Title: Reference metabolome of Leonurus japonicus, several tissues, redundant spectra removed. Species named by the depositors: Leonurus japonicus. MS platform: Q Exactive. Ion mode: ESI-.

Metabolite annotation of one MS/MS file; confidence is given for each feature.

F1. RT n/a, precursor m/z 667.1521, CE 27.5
71.014:16[C3H3O2-] 115.004:9[C4H3O4-] 119.050:16[C8H7O-] 121.030:29[C7H5O2-] 153.056:26[C8H9O3-] 161.025:18[C9H5O3-] 163.040:30[C9H7O3-] 179.036:6[C9H7O4-] 179.056:15[C6H11O6-] 191.056:13[C7H11O6-] 193.050:7[C10H9O4-] 197.046:100[C9H9O5-] 313.058:7[C13H13O9-] 341.088:5[C15H17O9-]
-> Likely formula C29H32O18 ([M-H]-, ion C29H31O18-). Class: Tannins. (p = 0.92)

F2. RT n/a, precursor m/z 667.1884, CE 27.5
59.014:6[C2H3O2-] 75.009:16[C2H3O3-] 119.050:51[C8H7O-] 133.030:12[C8H5O2-] 135.045:5[C8H7O2-] 143.035:4[C6H7O4-] 161.025:44[C9H5O3-] 161.045:10[C6H9O5-] 163.040:100[C9H7O3-] 179.035:11[C9H7O4-] 179.056:49[C6H11O6-] 193.050:6[C10H9O4-] 325.093:17[C15H17O8-] 341.088:22[C15H17O9-]
-> Likely formula C30H36O17 ([M-H]-, ion C30H35O17-). (p = 0.84)

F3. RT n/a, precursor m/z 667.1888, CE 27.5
59.014:19[C2H3O2-] 71.014:20[C3H3O2-] 89.025:14[C3H5O3-] 101.024:6[C4H5O3-] 115.004:7[C4H3O4-] 119.035:7[C4H7O4-] 134.038:37[C8H6O2-•] 149.061:11[C9H9O2-] 162.032:9 177.056:6[C10H9O3-] 178.027:21[C9H6O4-•] 179.056:9[C6H11O6-] 192.043:8 193.051:100[C10H9O4-]
-> Likely formula C30H36O17 ([M-H]-, ion C30H35O17-). (p = 0.94)

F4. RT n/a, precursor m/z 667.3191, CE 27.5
59.014:19[C2H3O2-] 71.014:10[C3H3O2-] 85.030:3 89.025:6[C3H5O3-] 101.025:7[C4H5O3-] 113.025:3 171.103:16[C9H15O3-] 333.156:100[C15H25O8-] 334.160:4
-> C30H51O16-: either [2M-H]- of C15H26O8, whose ion is the main fragment, or one molecule of that size.

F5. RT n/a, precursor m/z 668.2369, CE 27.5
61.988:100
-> No confident match or formula.

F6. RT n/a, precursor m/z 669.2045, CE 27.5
59.014:5[C2H3O2-] 69.051:6 81.034:6[C5H5O-] 122.037:6 134.038:20[C8H6O2-•] 137.061:9[C8H9O2-] 149.061:41[C9H9O2-] 177.056:18[C10H9O3-] 193.051:28[C10H9O4-] 243.066:34[C14H11O4-] 258.090:100[C15H14O4-•] 259.097:90[C15H15O4-] 421.150:13[C21H25O9-] 463.161:62[C23H27O10-]
-> Likely formula C30H38O17 ([M-H]-, ion C30H37O17-). (p = 0.92)

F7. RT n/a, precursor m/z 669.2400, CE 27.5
59.014:19[C2H3O2-] 71.014:8[C3H3O2-] 101.025:6[C4H5O3-] 113.025:4 133.030:27[C8H5O2-] 135.045:9[C8H7O2-] 161.025:100[C9H5O3-] 179.035:8[C9H7O4-] 345.156:8[C16H25O8-] 461.240:6 479.249:14 489.177:22[C25H29O10- (C6H12O6 lost)] 507.187:70[C25H31O11- (C6H10O5 lost)] 508.190:5
-> Likely formula C31H42O16 ([M-H]-, ion C31H41O16-). Class: Prenol lipids. (p = 0.99)

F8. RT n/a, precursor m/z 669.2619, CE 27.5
59.014:54[C2H3O2-] 71.014:38[C3H3O2-] 73.030:10[C3H5O2-] 85.030:13[C4H5O2-] 89.025:28[C3H5O3-] 101.024:27[C4H5O3-] 113.025:25[C5H5O3-] 119.035:10[C4H7O4-] 161.046:7[C6H9O5-] 161.082:17[C7H13O4-] 193.050:9[C10H9O4-] 341.108:11 345.156:100[C16H25O8-] 507.208:55[C22H35O13- (C6H10O5 lost)]
-> Composition C28H45O18-; not identified further. (p = 1.00)
